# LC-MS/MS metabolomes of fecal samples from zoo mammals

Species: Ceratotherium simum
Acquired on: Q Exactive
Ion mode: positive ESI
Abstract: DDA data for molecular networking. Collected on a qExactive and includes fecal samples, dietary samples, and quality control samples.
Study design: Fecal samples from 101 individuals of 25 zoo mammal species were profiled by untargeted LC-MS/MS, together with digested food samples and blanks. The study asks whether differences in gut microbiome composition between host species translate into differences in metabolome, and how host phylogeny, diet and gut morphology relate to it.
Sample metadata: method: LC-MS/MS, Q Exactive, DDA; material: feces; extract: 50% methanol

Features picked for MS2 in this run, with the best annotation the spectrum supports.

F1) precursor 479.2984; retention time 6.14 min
99.0440 : 7 <C5H7O2+>, 101.0598 : 2, 107.0855 : 2, 119.0858 : 1, 121.1011 : 2, 127.0389 : 5 <C6H7O3+>, 131.0857 : 2, 145.1012 : 6 <C11H13+>, 147.1168 : 5 <C11H15+>, 155.0853 : 1, 161.1325 : 2, 169.1010 : 2, 171.1164 : 2, 195.1174 : 1, 211.1492 : 1, 241.1949 : 4, 251.1795 : 39 <C19H23+>, 251.2030 : 1, 269.1897 : 65 <C19H25O+>, 285.1847 : 5 <C19H25O2+ (loss of C8H18O5)>, 286.1884 : 10, 287.2002 : 100 <C19H27O2+ (loss of C8H16O5)>, 301.1780 : 2, 305.2102 : 4 <C19H29O3+ (loss of C8H14O4)>, 319.1895 : 2, 425.2635 : 2, 433.2957 : 2, 443.2794 : 2, 444.9168 : 1, 454.4492 : 1, 479.2986 : 5 <C27H43O7+ precursor>
Call: The ion is C27H43O7+. (p = 1.00)

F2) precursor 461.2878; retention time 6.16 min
75.9193 : 2, 95.0855 : 3, 99.0440 : 11 <C5H7O2+>, 127.0389 : 6 <C6H7O3+>, 133.1016 : 2, 146.0506 : 2, 154.8969 : 2, 173.1319 : 2, 179.0688 : 2, 211.0961 : 3, 213.1636 : 3, 241.1942 : 3, 251.1788 : 4 <C19H23+>, 269.1903 : 19 <C19H25O+ (loss of C8H16O5)>, 277.7081 : 2, 285.1839 : 3, 286.1883 : 3, 287.2000 : 100 <C19H27O2+ (loss of C8H14O4)>, 309.0552 : 2, 425.2677 : 3, 440.0429 : 3, 443.2803 : 3
Call: The ion is C27H41O6+. (p = 0.99)

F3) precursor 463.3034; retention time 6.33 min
95.0855 : 3, 99.0438 : 3, 107.0855 : 4 <C8H11+>, 109.0648 : 14 <C7H9O+>, 109.1011 : 4 <C8H13+>, 120.9662 : 28, 121.1008 : 3, 127.0383 : 4, 145.1014 : 2, 147.1168 : 10 <C11H15+>, 159.1162 : 4, 161.1321 : 13 <C12H17+>, 164.0088 : 17, 241.7599 : 2, 253.1951 : 11 <C19H25+>, 255.2105 : 100 <C19H27+>, 271.2047 : 15 <C19H27O+ (loss of C8H16O5)>, 273.2211 : 92 <C19H29O+ (loss of C8H14O5)>, 285.1851 : 16 <C19H25O2+ (loss of C8H18O4)>, 289.2161 : 79 <C19H29O2+ (loss of C8H14O4)>, 299.2580 : 30 <C18H35O3+ (loss of C9H8O3)>, 300.2610 : 9, 322.3245 : 2, 372.8071 : 2, 387.1382 : 2, 419.2147 : 2, 445.2945 : 12 <C27H41O5+ (loss of H2O)>
Call: The ion is C27H43O6+. (p = 0.99)

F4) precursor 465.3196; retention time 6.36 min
67.0543 : 2, 85.0648 : 4 <C5H9O+>, 88.8764 : 3, 113.0597 : 5 <C6H9O2+>, 131.0857 : 3, 145.1011 : 4, 147.1163 : 3, 161.1311 : 3, 185.9898 : 3, 251.1789 : 30 <C19H23+>, 269.1894 : 58, 286.1873 : 4, 287.2002 : 100 <C19H27O2+ (loss of C8H18O4)>, 389.2691 : 5 <C24H37O4+ (loss of C3H8O2)>, 429.2992 : 3, 447.3084 : 28
Call: Likely formula C27H44O6 ([M+H]+, ion C27H45O6+). (p = 0.95).
Ranked candidates for C27H44O6 [M+H]+: atroviolacegenin, CC1C2C(CC3C4CC(O)C5CC(O)C(O)CC5(C)C4CCC32C)OC12CCC(CO)CO2 0.30; something else 0.70

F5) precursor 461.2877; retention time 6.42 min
95.0856 : 8 <C7H11+>, 99.0441 : 10 <C5H7O2+>, 107.0857 : 6 <C8H11+>, 109.0652 : 5 <C7H9O+>, 121.1015 : 5 <C9H13+>, 123.0805 : 4, 145.1008 : 6 <C11H13+>, 147.1164 : 8 <C11H15+>, 155.0854 : 8 <C12H11+>, 161.1324 : 10 <C12H17+>, 173.0959 : 9 <C12H13O+>, 203.0753 : 5, 251.1791 : 26 <C19H23+>, 269.1900 : 100 <C19H25O+ (loss of C8H16O5)>, 271.2058 : 72 <C19H27O+ (loss of C8H14O5)>, 287.2004 : 98 <C19H27O2+ (loss of C8H14O4)>, 396.2248 : 5, 417.1996 : 6, 419.2177 : 9, 425.2780 : 4, 443.2791 : 8 <C27H39O5+ (loss of H2O)>
Call: The ion is C27H41O6+. (p = 0.96)

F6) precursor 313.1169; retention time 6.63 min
84.9596 : 14, 102.9705 : 2, 171.0438 : 2, 189.0544 : 2, 199.0389 : 38 <C12H7O3+ (loss of C5H10N2O)>, 217.0493 : 100 <C12H9O4+ (loss of C5H8N2)>, 235.0604 : 10, 236.9376 : 2, 240.0650 : 12 <C14H10NO3+ (loss of C3H7NO)>
Call: Ion C17H17N2O4+; neutral C17H16N2O4, RDBE 11; structure open.

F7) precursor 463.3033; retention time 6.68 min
95.0856 : 1, 99.0440 : 4 <C5H7O2+>, 101.0599 : 1, 121.1012 : 1, 127.0390 : 2, 133.1016 : 1, 135.1165 : 1, 147.1166 : 1, 159.1170 : 1, 182.0574 : 1, 243.2110 : 1, 253.1948 : 22 <C19H25+>, 255.2105 : 3, 271.2053 : 23 <C19H27O+ (loss of C8H16O5)>, 273.2209 : 3, 289.2159 : 100 <C19H29O2+ (loss of C8H14O4)>, 463.3039 : 1 <C27H43O6+ precursor>
Call: The ion is C27H43O6+. (p = 0.99)

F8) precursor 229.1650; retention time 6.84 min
74.0556 : 4, 76.0636 : 4, 78.8889 : 4, 113.9640 : 7, 115.0866 : 100 <C5H11N2O+ (loss of C5H10N2O)>, 116.9515 : 7, 131.9742 : 7, 163.9646 : 7, 164.9843 : 53, 173.0774 : 6, 188.0002 : 23, 222.1823 : 5
Call: The ion is C10H21N4O2+. (p = 0.99)

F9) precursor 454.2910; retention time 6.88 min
62.0602 : 13 <C2H8NO+>, 90.9767 : 6, 91.0663 : 6, 123.0816 : 6, 137.0684 : 11, 155.0102 : 10 <C3H8O5P+>, 282.2772 : 8, 286.9639 : 26, 298.9633 : 28, 313.2734 : 100 <C19H37O3+ (loss of C2H8NO4P)>, 316.9750 : 35, 371.1629 : 13, 372.1657 : 10
Call: lysophosphatidylethanolamine; LPE 16:0; C21H44NO7P; [M+H]+.

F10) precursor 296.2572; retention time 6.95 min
57.0702 : 79 <C4H9+>, 67.0543 : 18 <C5H7+>, 81.0699 : 19 <C6H9+>, 83.0856 : 5 <C6H11+>, 95.0855 : 19 <C7H11+>, 107.0855 : 7 <C8H11+ (loss of C10H23NO2)>, 109.1011 : 34 <C8H13+ (loss of C10H21NO2)>, 113.0709 : 26, 119.0856 : 9 <C9H11+ (loss of C9H23NO2)>, 121.1013 : 6 <C9H13+ (loss of C9H21NO2)>, 123.1166 : 10 <C9H15+ (loss of C9H19NO2)>, 127.1117 : 100 <C8H15O+ (loss of C10H19NO)>, 135.1166 : 26 <C10H15+ (loss of C8H19NO2)>, 137.0957 : 7 <C9H13O+ (loss of C9H21NO)>, 137.1322 : 5 <C10H17+ (loss of C8H17NO2)>, 149.1334 : 4 <C11H17+ (loss of C7H17NO2)>, 153.1273 : 13 <C10H17O+ (loss of C8H17NO)>, 155.1433 : 6 <C10H19O+ (loss of C8H15NO)>, 169.1224 : 34 <C10H17O2+ (loss of C8H17N)>, 170.0249 : 7, 171.0214 : 13, 187.0163 : 13, 189.0318 : 7, 201.0719 : 39, 214.0152 : 5, 214.9728 : 6, 215.0112 : 28, 219.0828 : 5, 228.0195 : 11, 231.8999 : 5, 232.0248 : 7, 232.9841 : 6, 233.0217 : 15, 261.2221 : 9 <C18H29O+ (loss of H2O + NH3)>, 274.0243 : 5, 279.2319 : 31 <C18H31O2+ (loss of NH3)>
Call: The ion is C18H34NO2+. (p = 0.99)

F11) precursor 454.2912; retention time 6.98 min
55.8982 : 5, 57.0703 : 6 <C4H9+>, 62.0604 : 9 <C2H8NO+>, 71.0856 : 10 <C5H11+>, 81.0700 : 7 <C6H9+>, 89.0593 : 19 <C4H9O2+>, 89.9411 : 5, 137.0691 : 6, 155.0109 : 23 <C3H8O5P+>, 217.8061 : 6, 263.1738 : 6, 266.9105 : 6, 286.9633 : 23, 298.9644 : 25, 299.2586 : 13 <C18H35O3+ (loss of C3H10NO4P)>, 313.2732 : 100 <C19H37O3+ (loss of C2H8NO4P)>, 316.9745 : 29, 371.1623 : 25, 372.1640 : 11, 431.1963 : 7
Call: lysophosphatidylethanolamine; LPE 16:0; C21H44NO7P; [M+H]+.

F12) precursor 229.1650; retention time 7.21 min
113.9640 : 9, 115.0866 : 100 <C5H11N2O+ (loss of C5H10N2O)>, 116.9517 : 5, 119.9750 : 9, 145.9548 : 7, 163.9648 : 7, 164.9844 : 53, 188.0003 : 12
Call: The ion is C10H21N4O2+. (p = 0.99)

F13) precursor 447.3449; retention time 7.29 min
71.0529 : 5, 153.0573 : 7, 161.1327 : 26 <C12H17+>, 255.2102 : 51 <C19H27+ (loss of C9H20O4)>, 273.2212 : 100 <C19H29O+ (loss of C9H18O3)>, 417.7656 : 7
Call: Likely formula C28H46O4 ([M+H]+, ion C28H47O4+). (p = 0.98).
Ranked candidates for C28H46O4 [M+H]+: CC1C2C(CC3C4CCC5CC(O)CCC5(C)C4CCC32C)OC12CCC(C)(CO)CO2 (in silico) 0.14; COC1CCC2(C)C(CCC3C2CCC2(C)C3CC3OC4(OCC(C)CC4O)C(C)C32)C1 0.07; COCC1C2C(CC3C4CC(O)C5CCCCC5(C)C4CCC32C)OC12CCC(C)CO2 0.05; COCC1C2C(CC3C4CCC5(O)CCCCC5(C)C4CCC32C)OC12CCC(C)CO2 0.03; something else 0.71

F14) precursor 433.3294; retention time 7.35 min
85.0646 : 3, 107.0854 : 1, 113.0597 : 5 <C6H9O2+>, 135.1167 : 1, 145.1008 : 1, 147.1167 : 3, 161.1325 : 2, 173.1324 : 1, 255.2105 : 37 <C19H27+ (loss of C8H18O4)>, 273.2209 : 100 <C19H29O+ (loss of C8H16O3)>, 357.2766 : 6, 397.3104 : 1, 415.3203 : 18 <C27H43O3+ (loss of H2O)>, 433.3311 : 2 <C27H45O4+ precursor>
Call: The ion is C27H45O4+. (p = 1.00)

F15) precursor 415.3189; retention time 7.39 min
58.0174 : 2, 69.0699 : 2, 81.0699 : 3, 85.0648 : 2, 90.9767 : 3, 95.0856 : 2, 97.1012 : 2, 113.0597 : 8 <C6H9O2+>, 119.0857 : 17 <C9H11+>, 121.1011 : 2, 145.1014 : 3, 147.1167 : 10 <C11H15+>, 159.1166 : 3, 161.1329 : 10 <C12H17+>, 170.9734 : 2, 173.1322 : 3, 255.1834 : 3, 255.2106 : 95 <C19H27+ (loss of C8H16O3)>, 273.2210 : 100 <C19H29O+ (loss of C8H14O2)>, 397.3100 : 10 <C27H41O2+ (loss of H2O)>, 399.3604 : 2, 415.3145 : 12
Call: The ion is C27H43O3+. (p = 1.00)

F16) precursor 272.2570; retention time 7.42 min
57.0702 : 23 <C4H9+>, 62.0602 : 42 <C2H8NO+>, 71.0856 : 23 <C5H11+>, 72.0444 : 23 <C3H6NO+>, 85.1012 : 7 <C6H13+ (loss of C10H21NO2)>, 90.0550 : 39 <C3H8NO2+ (loss of C13H26)>, 113.0709 : 39, 117.9595 : 6, 119.0855 : 4 <C9H11+ (loss of C7H23NO2)>, 137.9644 : 4, 155.9745 : 16, 188.0238 : 10, 230.2475 : 18 <C14H32NO+ (loss of C2H2O)>, 232.0133 : 5, 244.2634 : 63 <C15H34NO+ (loss of CO)>, 249.9590 : 4, 254.2473 : 48 <C16H32NO+ (loss of H2O)>, 272.2586 : 100 <C16H34NO2+ precursor>
Call: Fragments are those of a N-acylethanolamine. Mass fits NAE 14:0, C16H33NO2, as [M+H]+.

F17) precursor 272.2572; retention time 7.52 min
57.0702 : 25 <C4H9+>, 59.9450 : 2, 62.0602 : 40 <C2H8NO+>, 71.0857 : 16 <C5H11+>, 72.0445 : 29 <C3H6NO+>, 73.9235 : 2, 85.1011 : 10 <C6H13+ (loss of C10H21NO2)>, 86.0603 : 3, 90.0549 : 31 <C3H8NO2+ (loss of C13H26)>, 90.9769 : 4, 113.0708 : 21, 155.9745 : 5, 167.9601 : 3, 184.8892 : 4, 188.0239 : 6, 213.0567 : 3, 230.2479 : 13 <C14H32NO+ (loss of C2H2O)>, 232.0152 : 5, 232.9650 : 3, 244.2635 : 96 <C15H34NO+ (loss of CO)>, 254.2478 : 63 <C16H32NO+ (loss of H2O)>, 255.1737 : 3, 272.2581 : 100 <C16H34NO2+ precursor>
Call: [M+H]+ of NAE 14:0, C16H33NO2 (rule-based lipid annotation).

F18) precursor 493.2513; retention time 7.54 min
90.9765 : 4, 150.1838 : 4, 152.9991 : 4, 176.9921 : 53 <C3H7NaO5P+>, 195.0027 : 100 <C3H9NaO6P+>, 292.8929 : 4, 299.2577 : 95 <C18H35O3+ (loss of C3H8NaO6P)>, 316.9377 : 5, 347.0699 : 5, 401.2047 : 8 <C18H35NaO6P+ (loss of C3H8O3)>, 409.7000 : 5, 441.2809 : 5, 493.2505 : 9 <C21H43NaO9P+ precursor>
Call: Lipid LPG 15:0 (C21H43O9P, [M+Na]+); chains and positions are not fixed. (p = 0.92)
